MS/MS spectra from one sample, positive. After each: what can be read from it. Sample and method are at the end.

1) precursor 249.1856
++++ (50-100%) at m/z 109.0654 [C7H9O+], 123.0811 [C8H11O+], 249.1855 [precursor].
+++ (15-50%) at m/z 93.0706 [C7H9+], 95.0862 [C7H11+], 107.0862 [C8H11+], 109.1017 [C8H13+], 119.0861 [C9H11+], 121.1019 [C9H13+], 133.1017 [C10H13+], 137.0966 [C9H13O+], 147.1173 [C11H15+], 159.1172 [C12H15+ loss of C4H10O2], 177.1282 [C12H17O+ loss of C4H8O], 213.1644 [C16H21+ loss of 2 H2O], 231.1753 [C16H23O+ loss of H2O].
++ (4-15%) at m/z 67.0551 [C5H7+], 81.0707 [C6H9+], 135.0809 [C9H11O+], 135.1174 [C10H15+], 149.0969 [C10H13O+], 161.0967 [C11H13O+ loss of C5H12O].
-> Composition C16H25O2+; not identified further. Confidence 1.00. Retention 13.7 min.

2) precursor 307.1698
++++ (50-100%) at m/z 155.0859 [C12H11+], 307.1701 [precursor].
+++ (15-50%) at m/z 79.0552 [C6H7+], 105.0706 [C8H9+], 129.0706 [C10H9+], 157.1017 [C12H13+], 167.0858 [C13H11+], 181.1018 [C14H13+], 195.1175 [C15H15+], 196.1253 [C15H16+•], 221.1328 [C17H17+ loss of C4H6O2], 261.1647 [C20H21+ loss of CH2O2], 289.1596 [C21H21O+ loss of H2O].
++ (4-15%) at m/z 81.0707 [C6H9+], 91.0549 [C7H7+], 117.0704 [C9H9+], 131.0858 [C10H11+], 169.1016 [C13H13+], 205.1016 [C16H13+], 219.1171 [C17H15+ loss of C4H8O2], 222.1405, 247.1488 [C19H19+ loss of C2H4O2].
-> Composition C21H23O2+; not identified further. Confidence 1.00. Retention 13.5 min.

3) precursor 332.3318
++++ (50-100%) at m/z 332.3323 [precursor].
+++ (15-50%) at m/z 91.0550 [C7H7+].
++ (4-15%) at m/z 58.0660 [C3H8N+], 240.2691 [C16H34N+ loss of C7H8], 314.1998.
+ (0-4%) at m/z 57.0708 [C4H9+], 67.0553 [C5H7+], 93.0708 [C7H9+], 114.0729, 168.8815, 169.1018, 195.0226, 196.1212, 201.1643, 219.1169, 236.1162, 238.1676, 250.1682, 255.1457, 276.1469, 304.2147, 319.0788.
-> Composition C23H42N+; not identified further. Likely class: Benzene and substituted derivatives. Confidence 1.00. Retention 13.5 min.

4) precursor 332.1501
++++ (50-100%) at m/z 91.0550 [C7H7+], 114.0727, 120.0662, 149.0603 [C9H9O2+], 240.2693.
+++ (15-50%) at m/z 57.0709 [C4H9+], 58.0661, 296.2767, 314.2338.
++ (4-15%) at m/z 71.0864 [C5H11+], 74.0609, 85.1018 [C6H13+], 88.0739, 88.0765, 102.0559, 106.0508, 183.1176 [C14H15+], 201.1285 [C14H17O+], 201.1640 [C15H21+], 203.9397, 270.2798, 314.1981.
-> Composition C18H22NO5+; not identified further. Confidence 0.93. Retention 13.6 min.

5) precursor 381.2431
++++ (50-100%) at m/z 105.0341 [C7H5O+], 381.2431 [precursor].
+++ (15-50%) at m/z 79.0552 [C6H7+], 81.0707 [C6H9+], 93.0708 [C7H9+], 95.0862 [C7H11+], 105.0705 [C8H9+], 129.0704 [C10H9+], 131.0861 [C10H11+], 133.0653 [C9H9O+], 133.1016 [C10H13+], 143.0863 [C11H11+], 155.0858 [C12H11+], 169.1020 [C13H13+], 255.1755 [C18H23O+], 263.1797 [C20H23+], 321.2217 [C23H29O+ loss of C2H4O2], 349.2174 [C24H29O2+ loss of CH4O], 363.2326 [C25H31O2+ loss of H2O].
++ (4-15%) at m/z 117.0706 [C9H9+], 121.1019 [C9H13+], 237.1647 [C18H21+].
-> Composition C25H33O3+; not identified further. Confidence 0.99. Retention 13.5 min.

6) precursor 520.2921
++++ (50-100%) at m/z 117.0706 [C9H9+], 129.0704 [C10H9+], 131.0860 [C10H11+], 349.2169.
+++ (15-50%) at m/z 67.0552 [C5H7+], 79.0551 [C6H7+], 81.0707 [C6H9+], 91.0551 [C7H7+], 95.0863 [C7H11+], 97.1018 [C7H13+], 119.0863 [C9H11+], 143.0860 [C11H11+], 155.0861 [C12H11+], 157.1018 [C12H13+], 167.0860 [C13H11+], 169.1018 [C13H13+], 181.1018 [C14H13+], 183.1175 [C14H15+], 185.1334 [C14H17+], 195.1174 [C15H15+], 213.1644 [C16H21+], 238.1724 [C18H22+•].
-> Ion C28H42NO8+, likely [M+NH4]+ of C28H38O8; structure open. Confidence 0.75. Retention 13.6 min.
Possible structures for C28H38O8 [M+NH4]+ (probability): 7-O-succinyl macrolactin A, CC1CCCC=CC=CC(O)CC(O)CC=CC=CC(OC(=O)CCC(=O)O)CC=CC=CC(=O)O1, p=48%; not listed, p=52%

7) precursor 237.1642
++++ (50-100%) at m/z 237.1645 [precursor].
+++ (15-50%) at m/z 90.0558, 167.0862 [C13H11+ loss of C5H10], 181.1018 [C14H13+ loss of C4H8], 195.1175 [C15H15+ loss of C3H6], 223.0644.
++ (4-15%) at m/z 69.0708 [C5H9+], 91.0581, 105.0704 [C8H9+], 129.0704 [C10H9+], 141.0704 [C11H9+ loss of C7H12], 155.0860 [C12H11+ loss of C6H10], 157.1018 [C12H13+ loss of C6H8], 169.1016 [C13H13+ loss of C5H8], 209.1333 [C16H17+ loss of C2H4].
+ (0-4%) at m/z 67.0551 [C5H7+], 70.0660, 79.0552 [C6H7+], 81.0707 [C6H9+], 91.0551 [C7H7+], 93.0706 [C7H9+], 143.0860 [C11H11+ loss of C7H10].
-> Composition C18H21+; not identified further. Confidence 0.96. Retention 13.5 min.

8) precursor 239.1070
++++ (50-100%) at m/z 193.1019 [C15H13+ loss of CH2O2], 221.0967 [C16H13O+ loss of H2O], 239.1072 [precursor].
+++ (15-50%) at m/z 154.0781 [C12H10+•], 178.0783 [C14H10+•], 203.0861 [C16H11+ loss of 2 H2O].
++ (4-15%) at m/z 55.0188 [C3H3O+], 153.0703 [C12H9+ loss of C4H6O2], 155.0860 [C12H11+ loss of C4H4O2], 165.0703 [C13H9+ loss of C3H6O2], 167.0860 [C13H11+ loss of C3H4O2], 171.0811 [C12H11O+ loss of C4H4O], 179.0862 [C14H11+ loss of C2H4O2], 206.0731 [C15H10O+•], 211.1123 [C15H15O+ loss of CO].
+ (0-4%) at m/z 94.0296, 129.0703, 156.0939, 169.1016, 195.1178, 202.0784, 225.0435.
-> Composition C16H15O2+; not identified further. Confidence 0.99. Retention 13.5 min.

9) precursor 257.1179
++++ (50-100%) at m/z 193.1019 [C15H13+ loss of CH2O2 + H2O], 221.0968 [C16H13O+ loss of 2 H2O], 239.1073 [C16H15O2+ loss of H2O].
+++ (15-50%) at m/z 154.0782 [C12H10+•], 155.0863 [C12H11+], 167.0859 [C13H11+ loss of C3H6O3], 211.1125 [C15H15O+ loss of CH2O2], 257.1188 [precursor].
++ (4-15%) at m/z 67.0551 [C5H7+], 117.0706 [C9H9+], 143.0860 [C11H11+], 145.0654 [C10H9O+], 145.1018 [C11H13+], 153.0704 [C12H9+], 165.0705 [C13H9+ loss of C3H8O3], 171.0812 [C12H11O+ loss of C4H6O2], 171.1175 [C13H15+ loss of C3H2O3], 179.0861 [C14H11+ loss of C2H6O3], 197.1330, 203.0864 [C16H11+ loss of 3 H2O].
+ (0-4%) at m/z 178.0784, 183.0816.
-> Composition C16H17O3+; not identified further. Confidence 0.99. Retention 13.6 min.

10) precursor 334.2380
++++ (50-100%) at m/z 145.1017 [C11H13+], 161.1329 [C12H17+], 185.1330 [C14H17+], 203.1438 [C14H19O+].
+++ (15-50%) at m/z 69.0709 [C5H9+], 70.0660 [C4H8N+], 84.0816 [C5H10N+], 93.0706 [C7H9+], 105.0706 [C8H9+], 109.0654 [C7H9O+], 119.0862 [C9H11+], 143.0860 [C11H11+], 159.1173 [C12H15+], 220.1703 [C14H22NO+], 334.2395 [precursor].
++ (4-15%) at m/z 98.0973 [C6H12N+], 117.0703 [C9H9+], 133.1017 [C10H13+], 157.1018 [C12H13+], 162.1282 [C11H16N+], 178.1597 [C12H20N+], 292.2278 [C18H30NO2+ loss of C2H2O].
-> Composition C20H32NO3+; not identified further. Confidence 1.00. Retention 13.6 min.

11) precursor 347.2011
++++ (50-100%) at m/z 347.2018 [precursor].
++ (4-15%) at m/z 79.0550 [C6H7+], 81.0707 [C6H9+], 91.0549 [C7H7+], 93.0707 [C7H9+], 98.9760, 105.0705 [C8H9+], 107.0497 [C7H7O+], 129.0705 [C10H9+], 131.0861 [C10H11+], 133.0652 [C9H9O+], 143.0861 [C11H11+], 157.1018 [C12H13+], 167.0861 [C13H11+], 169.1022 [C13H13+], 179.0858 [C14H11+], 183.0809 [C13H11O+], 193.1017 [C15H13+], 221.1331 [C17H17+], 235.1492 [C18H19+], 236.1568 [C18H20+•], 329.1904 [C24H25O+ loss of H2O].
-> Composition C24H27O2+; not identified further. Confidence 0.98. Retention 13.5 min.

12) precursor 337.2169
++++ (50-100%) at m/z 337.2171 [precursor].
+++ (15-50%) at m/z 143.0861 [C11H11+], 169.1017 [C13H13+], 226.1722 [C17H22+•], 319.2067 [C23H27O+ loss of H2O].
++ (4-15%) at m/z 67.0551 [C5H7+], 79.0550 [C6H7+], 81.0707 [C6H9+], 91.0551 [C7H7+], 105.0705 [C8H9+], 129.0703 [C10H9+], 131.0862 [C10H11+], 133.1016 [C10H13+], 155.0858 [C12H11+], 157.1017 [C12H13+], 171.1174 [C13H15+], 183.1176 [C14H15+], 185.1328 [C14H17+], 197.1332 [C15H17+], 209.1333 [C16H17+], 211.1492 [C16H19+], 225.1643 [C17H21+].
-> Composition C23H29O2+; not identified further. Confidence 1.00. Retention 13.6 min.

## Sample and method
Sample origin: Bacillus amyloliquefaciens
Instrument: Q Exactive
Preparation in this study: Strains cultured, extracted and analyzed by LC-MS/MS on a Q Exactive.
Strain: GZYCT-4
Project: Tiny Earth JGI strains Batch 1
Tags: Tiny Earth, JGI, Antibiotic Discovery
Repository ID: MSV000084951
